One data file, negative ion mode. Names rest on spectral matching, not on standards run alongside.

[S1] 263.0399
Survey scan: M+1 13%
76.065 81
89.023 992 C3H5O3-
99.007 194 C4H3O3-
112.986 705 C4HO4-
142.997 999 C5H3O5-
155.032 110 C7H7O4-
173.008 384 C6H5O6- loss of C3H6O3
202.929 121
Result: Composition C9H11O9-; not identified further. Confidence 0.96. tR 282 s. Energy setting: 30.

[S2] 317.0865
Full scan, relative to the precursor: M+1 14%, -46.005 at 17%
51.956 209
64.946 239
76.969 203
108.020 999
109.028 249 C6H5O2-
161.044 868 C6H9O5-
284.325 226
Result: Composition C13H17O9-; not identified further. Confidence 1.00. tR 299 s. Energy setting: 30.

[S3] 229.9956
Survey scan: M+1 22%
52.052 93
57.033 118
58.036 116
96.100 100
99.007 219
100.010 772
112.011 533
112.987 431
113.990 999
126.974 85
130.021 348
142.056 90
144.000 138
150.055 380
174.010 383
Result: No annotation. tR 300 s. Energy setting: 30.

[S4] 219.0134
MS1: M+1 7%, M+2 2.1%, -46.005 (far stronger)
57.033 500 C3H5O-
71.012 509 C3H3O2-
73.028 107 C3H5O2-
83.012 128 C4H3O2-
85.028 316 C4H5O2-
87.007 62 C3H3O3-
99.007 999 C4H3O3-
101.043 52
111.007 505 C5H3O3-
112.986 717 C4HO4-
129.018 646 C5H5O4- loss of C2H2O4
142.997 77 C5H3O5- loss of C2H4O3
165.116 60
173.007 114 C6H5O6- loss of CH2O2
175.927 50
Result: Composition C7H7O8-; not identified further. Confidence 0.99. tR 301 s. Energy setting: 30.

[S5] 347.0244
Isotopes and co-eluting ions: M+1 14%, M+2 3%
57.033 129 C3H5O-
59.012 36
71.012 238 C3H3O2-
73.028 55 C3H5O2-
83.012 78 C4H3O2-
85.028 88 C4H5O2-
99.007 518 C4H3O3-
111.007 171 C5H3O3-
112.986 717 C4HO4-
115.002 42 C4H3O4-
129.018 172 C5H5O4-
142.997 999 C5H3O5-
145.013 62 C5H5O5-
173.008 536 C6H5O6-
175.023 33
Result: Composition C12H11O12-; not identified further. Confidence 0.99. tR 301 s. Energy setting: 30.

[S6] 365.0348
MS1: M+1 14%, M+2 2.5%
57.033 91 C3H5O-
71.012 201 C3H3O2-
73.080 41
85.028 68 C4H5O2-
99.007 559 C4H3O3-
111.007 194 C5H3O3-
112.986 835 C4HO4-
129.018 245 C5H5O4-
142.997 999 C5H3O5-
168.911 37
173.007 852 C6H5O6-
304.207 53
Result: Composition C12H13O13-; not identified further. Another ion of the same compound would help confirm this. Confidence 0.97. tR 301 s. Energy setting: 30.

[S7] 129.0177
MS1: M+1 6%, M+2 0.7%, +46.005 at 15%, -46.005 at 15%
55.017 72 C3H3O- loss of C2H2O3
57.033 867 C3H5O- loss of C2O3
67.017 999 C4H3O- loss of CH2O3
129.017 477 C5H5O4- (precursor)
Result: Composition C5H5O4-; not identified further. Confidence 1.00. tR 302 s. Energy setting: 30.

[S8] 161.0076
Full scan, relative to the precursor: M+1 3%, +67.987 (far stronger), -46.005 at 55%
59.012 999 C2H3O2-
71.012 262 C3H3O2- loss of C2H2O4
73.028 333 C3H5O2- loss of C2O4
75.898 34
85.028 57
87.009 38
89.023 310 C3H5O3- loss of C2O3
113.023 34
116.927 240
Result: Composition C5H5O6-; not identified further. Confidence 0.99. tR 309 s. Energy setting: 30.

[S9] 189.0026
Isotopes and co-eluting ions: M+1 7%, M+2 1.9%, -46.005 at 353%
59.012 999 C2H3O2-
71.012 246 C3H3O2-
72.991 21
89.023 477 C3H5O3- loss of C3O4
117.018 90 C4H5O4- loss of C2O3
Result: Composition C6H5O7-; not identified further. Another ion of the same compound would help confirm this. Confidence 0.98. tR 312 s. Energy setting: 30.

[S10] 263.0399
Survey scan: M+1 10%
59.012 219 C2H3O2-
71.012 406 C3H3O2-
81.934 50
85.028 63 C4H5O2-
89.023 999 C3H5O3-
99.007 90 C4H3O3-
112.986 396 C4HO4-
113.023 116 C5H5O3-
126.977 51
131.034 65 C5H7O4-
142.997 656 C5H3O5-
173.007 217 C6H5O6- loss of C3H6O3
198.139 47
Result: Composition C9H11O9-; not identified further. Confidence 0.96. tR 321 s. Energy setting: 30.

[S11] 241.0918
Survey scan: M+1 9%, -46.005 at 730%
59.012 65 C2H3O2-
61.982 34
71.012 167 C3H3O2-
83.012 35
89.023 48 C3H5O3-
99.007 153 C4H3O3-
101.023 55 C4H5O3-
129.018 59 C5H5O4-
195.086 999 C7H15O6- loss of CH2O2
197.128 367
Result: Composition C8H17O8-; not identified further. Confidence 1.00. tR 324 s. Energy setting: 30.

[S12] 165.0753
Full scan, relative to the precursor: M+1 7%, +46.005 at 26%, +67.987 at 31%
59.012 962 C2H3O2-
71.012 999 C3H3O2- loss of C3H10O3
72.991 51 C2HO3- loss of C4H12O2
73.028 277 C3H5O2- loss of C3H8O3
75.007 102 C2H3O3- loss of C4H10O2
83.049 69 C5H7O- loss of CH6O4
85.028 227 C4H5O2- loss of C2H8O3
87.043 85 C4H7O2- loss of C2H6O3
89.023 612 C3H5O3- loss of C3H8O2
99.007 54 C4H3O3- loss of C2H10O2
101.023 479 C4H5O3- loss of C2H8O2
103.038 58 C4H7O3- loss of C2H6O2
111.044 83 C6H7O2- loss of 3 H2O
115.038 49 C5H7O3- loss of CH6O2
121.028 376
125.029 40
147.064 80 C6H11O4- loss of H2O
165.075 834 C6H13O5- (precursor)
Result: Composition C6H13O5-; not identified further. Class: Organooxygen compounds. Confidence 1.00. tR 327 s. Energy setting: 30.

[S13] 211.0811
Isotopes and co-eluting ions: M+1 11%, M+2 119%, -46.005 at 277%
122.873 55
129.981 66
142.997 300
165.075 999 C6H13O5- loss of CH2O2
Result: Composition C7H15O7-; not identified further. Confidence 0.92. tR 328 s. Energy setting: 30.

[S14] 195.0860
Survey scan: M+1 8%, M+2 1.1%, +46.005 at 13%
59.012 914 C2H3O2-
69.033 50 C4H5O-
71.012 999 C3H3O2-
73.028 159 C3H5O2-
83.012 95 C4H3O2-
85.028 156 C4H5O2-
87.007 51 C3H3O3-
89.023 417 C3H5O3-
97.028 142 C5H5O2- loss of C2H10O4
101.023 494 C4H5O3- loss of C3H10O3
103.038 43 C4H7O3- loss of C3H8O3
115.038 73 C5H7O3- loss of C2H8O3
129.054 50 C6H9O3- loss of CH6O3
145.049 49 C6H9O4- loss of CH6O2
160.840 113
163.060 53 C6H11O5- loss of CH4O
177.076 70 C7H13O5- loss of H2O
195.086 883 C7H15O6- (precursor)
Result: Composition C7H15O6-; not identified further. Confidence 1.00. tR 329 s. Energy setting: 30.

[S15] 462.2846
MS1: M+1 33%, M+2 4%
74.023 377 C2H4NO2-
398.269 8
418.294 14
462.284 999 C26H40NO6- (precursor)
Result: Likely formula C26H41NO6 ([M-H]-, ion C26H40NO6-). Class: Steroids and steroid derivatives. Confidence 0.96. tR 345 s. Energy setting: 30.
Chance of each structure for C26H41NO6 [M-H]-: 7-oxo-glycodeoxycholate, CC(CCC(=O)NCC(=O)O)C1CCC2C3C(=O)CC4CC(O)CCC4(C)C3CC(O)C12C (0.30); something else (0.70)

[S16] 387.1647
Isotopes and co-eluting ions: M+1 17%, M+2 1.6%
59.012 502 C2H3O2-
71.012 92 C3H3O2-
89.023 103 C3H5O3-
101.023 93 C4H5O3-
113.023 42 C5H5O3-
119.033 37 C4H7O4-
163.111 41 C11H15O-
207.101 123 C12H15O3-
353.855 24
387.164 999 C18H27O9- (precursor)
Result: Likely formula C18H28O9 ([M-H]-, ion C18H27O9-). Class: Fatty Acyls. Confidence 0.99. tR 346 s. Energy setting: 30.
Chance of each structure for C18H28O9 [M-H]-: 12:4+3O fatty acyl hexoside, O=C(O)CC1CCC(=O)C1CC=CCCOC1OC(CO)C(O)C(O)C1O (0.30); CC=CC(CC1C(=O)CCC1CC(=O)O)OC1OC(CO)C(O)C(O)C1O (0.07); beta-Glucopyranosyl-11-hydroxyjasmonic acid, CC(C=CCC1C(=O)CCC1CC(=O)O)OC1OC(CO)C(O)C(O)C1O (0.05); O=C(O)CC1CCC(=O)C1CC=CCCOC1C(CO)OC(O)C(O)C1O (0.04); CCC=CCC1C(=O)CC(OC2OC(CO)C(O)C(O)C2O)C1CC(=O)O (0.04); something else (0.50)

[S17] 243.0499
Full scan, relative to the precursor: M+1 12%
75.007 490 C2H3O3-
111.007 24
123.007 20
167.033 999 C8H7O4- loss of C2H4O3
197.108 86
Result: Composition C10H11O7-; not identified further. Confidence 0.99. tR 348 s. Energy setting: 30.

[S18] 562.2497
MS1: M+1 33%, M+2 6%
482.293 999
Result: Unassigned. tR 348 s. Energy setting: 30.

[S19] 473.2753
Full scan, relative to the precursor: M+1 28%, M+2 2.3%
84.951 22
101.959 25
115.086 191 C5H11N2O-
125.071 56 C6H9N2O-
130.086 154 C6H12NO2-
183.149 125 C10H19N2O-
200.107 57 C13H14NO-
227.139 999
241.085 26
245.128 214
281.088 26
313.193 99
357.181 28
473.275 839 C25H37N4O5- (precursor)
Result: Composition C25H37N4O5-; not identified further. Class: Polypeptides. Confidence 0.97. tR 350 s. Energy setting: 30.

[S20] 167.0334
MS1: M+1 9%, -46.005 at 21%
71.012 61 C3H3O2- loss of C5H4O2
99.007 56 C4H3O3- loss of C4H4O
109.028 22 C6H5O2- loss of C2H2O2
111.007 204 C5H3O3- loss of C3H4O
115.052 13
123.007 248
132.009 13
137.023 24 C7H5O3- loss of CH2O
149.023 62 C8H5O3- loss of H2O
167.033 999 C8H7O4- (precursor)
Result: Composition C8H7O4-; not identified further. Confidence 0.93. tR 350 s. Energy setting: 30.

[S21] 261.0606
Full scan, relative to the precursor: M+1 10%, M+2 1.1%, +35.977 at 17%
57.033 226 C3H5O-
59.012 34
75.007 40
85.028 185 C4H5O2-
87.007 52 C3H3O3-
99.007 171 C4H3O3-
101.023 31
111.007 123 C5H3O3-
113.023 617 C5H5O3-
125.024 37
141.018 231 C6H5O4-
153.018 179 C7H5O4-
171.028 999 C7H7O5- loss of C3H6O3
183.029 60 C8H7O5- loss of C2H6O3
201.038 58 C8H9O6- loss of C2H4O2
202.843 34
Result: Likely formula C10H14O8 ([M-H]-, ion C10H13O8-). Confidence 0.90. tR 354 s. Energy setting: 30.

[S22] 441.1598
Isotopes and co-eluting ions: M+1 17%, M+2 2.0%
59.012 659 C2H3O2-
71.012 685 C3H3O2-
85.027 64 C4H5O2-
89.023 999 C3H5O3-
101.023 267 C4H5O3-
101.059 357 C5H9O2-
113.022 124 C5H5O3-
125.022 321 C6H5O3-
131.033 261 C5H7O4-
149.044 360 C5H9O5-
150.906 69
191.055 85 C7H11O6-
293.087 744 C11H17O9-
395.153 71 C16H27O11- loss of CH2O2
Result: Composition C17H29O13-; not identified further. Class: Fatty Acyls. Confidence 0.98. tR 354 s. Energy setting: 30.

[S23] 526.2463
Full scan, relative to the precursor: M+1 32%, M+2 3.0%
74.023 222 C2H4NO2-
96.958 154 HO4S-
446.289 745 C26H40NO5- loss of SO3
526.246 999 C26H40NO8S- (precursor)
Result: Likely formula C26H41NO8S ([M-H]-, ion C26H40NO8S-). Class: Steroids and steroid derivatives. Confidence 0.95. tR 362 s. Energy setting: 30.
Chance of each structure for C26H41NO8S [M-H]-: CC(CCC(=O)NCC(=O)O)C1CCC2C3C(=O)CC4CC(OS(=O)(=O)O)CCC4(C)C3CCC12C (in silico) (0.11); something else (0.89)

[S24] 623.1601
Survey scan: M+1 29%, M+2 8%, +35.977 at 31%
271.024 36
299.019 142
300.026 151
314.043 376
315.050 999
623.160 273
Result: [M-H]- of isorhamnetin-3-O-rutinoside (C28H32O16); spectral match. c1c(-c2oc3cc(O)cc(O)c3c(=O)c2OC2OC(COC3OC(C)C(O)C(O)C3O)C(O)C(O)C2O)ccc(O)c1OC Could also be COc1cc(-c2oc3cc(O)cc(O)c3c(=O)c2OCC2OC(OC3OC(C)C(O)C(O)C3O)C(O)C(O)C2O)ccc1O. Compound class: Phenylpropanoids and polyketides > Flavonoids. tR 371 s. Energy setting: 30.

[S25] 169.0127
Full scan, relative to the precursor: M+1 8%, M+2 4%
55.017 73 C3H3O-
69.033 383 C4H5O- loss of C3O4
71.012 98 C3H3O2- loss of C4H2O3
83.012 999 C4H3O2- loss of C3H2O3
85.028 151 C4H5O2- loss of C3O3
95.012 366 C5H3O2- loss of C2H2O3
97.028 92 C5H5O2- loss of C2O3
107.984 71
111.007 659 C5H3O3- loss of C2H2O2
113.023 103 C5H5O3- loss of C2O2
134.864 77
139.003 100
141.018 377 C6H5O4- loss of CO
169.013 163 C7H5O5- (precursor)
Result: Composition C7H5O5-; not identified further. Confidence 0.99. tR 373 s. Energy setting: 30.

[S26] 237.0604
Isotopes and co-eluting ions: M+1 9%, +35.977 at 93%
69.033 999 C4H5O-
75.007 223 C2H3O3-
97.028 791 C5H5O2-
99.007 297 C4H3O3-
101.023 36
120.116 27
141.018 755 C6H5O4- loss of C2H8O4
237.060 374 C8H13O8- (precursor)
Result: Likely formula C8H14O8 ([M-H]-, ion C8H13O8-). Confidence 0.95. tR 379 s. Energy setting: 30.
Chance of each structure for C8H14O8 [M-H]-: O=C1OC(C(O)C(O)C(O)CO)C(O)C1O (0.08); O=C(O)C(=O)CC(O)C(O)C(O)C(O)CO (0.05); 1,2,3,6,7,8-hexahydroxyoctane-4,5-dione, O=C(C(=O)C(O)C(O)CO)C(O)C(O)CO (0.05); O=C(O)CC(C(=O)O)C(O)C(O)C(O)CO (in silico) (0.04); something else (0.78)

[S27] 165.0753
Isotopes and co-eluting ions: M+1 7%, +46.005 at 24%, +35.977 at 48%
57.033 190 C3H5O-
59.012 304 C2H3O2-
69.033 226 C4H5O- loss of C2H8O4
71.012 62 C3H3O2- loss of C3H10O3
73.028 311 C3H5O2- loss of C3H8O3
75.007 81 C2H3O3- loss of C4H10O2
81.033 245 C5H5O- loss of CH8O4
85.028 225 C4H5O2- loss of C2H8O3
87.044 999 C4H7O2- loss of C2H6O3
89.023 30
99.044 128 C5H7O2- loss of CH6O3
117.054 310 C5H9O3- loss of CH4O2
121.028 271
147.065 192 C6H11O4- loss of H2O
165.075 401 C6H13O5- (precursor)
Result: Likely formula C6H14O5 ([M-H]-, ion C6H13O5-). Confidence 0.97. tR 381 s. Energy setting: 30.
Chance of each structure for C6H14O5 [M-H]-: 2,3-bis(hydroxymethyl)butane-1,2,4-triol, OCC(CO)C(O)(CO)CO (0.07); 2-(hydroxymethyl)pentane-1,2,4,5-tetrol, OCC(O)CC(O)(CO)CO (0.03); something else (0.90)

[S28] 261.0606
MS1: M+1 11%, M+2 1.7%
57.033 204 C3H5O-
59.012 32
71.012 49 C3H3O2-
85.028 185 C4H5O2-
87.007 63 C3H3O3-
99.007 81 C4H3O3-
101.023 27
109.028 40
111.007 68 C5H3O3-
113.023 603 C5H5O3-
125.023 32
129.017 49 C5H5O4-
141.018 60 C6H5O4-
153.018 159 C7H5O4-
171.028 999 C7H7O5- loss of C3H6O3
183.028 64 C8H7O5- loss of C2H6O3
201.039 45 C8H9O6- loss of C2H4O2
261.061 53 C10H13O8- (precursor)
Result: Likely formula C10H14O8 ([M-H]-, ion C10H13O8-). Confidence 0.90. tR 382 s. Energy setting: 30.

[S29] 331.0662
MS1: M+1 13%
125.023 292 C6H5O3-
149.995 31
168.005 445
169.013 26 C7H5O5-
313.056 85 C13H13O9- loss of H2O
331.066 999 C13H15O10- (precursor)
Result: Likely formula C13H16O10 ([M-H]-, ion C13H15O10-). Confidence 0.94. tR 390 s. Energy setting: 30.

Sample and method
Organism: Homo sapiens
Instrument: Thermo Q Exactive Plus Orbitrap
Method: HILIC, negative mode
Material: jejunum lumen supernatant
Time: time point 6
Run details: factor: Time point 6
Title: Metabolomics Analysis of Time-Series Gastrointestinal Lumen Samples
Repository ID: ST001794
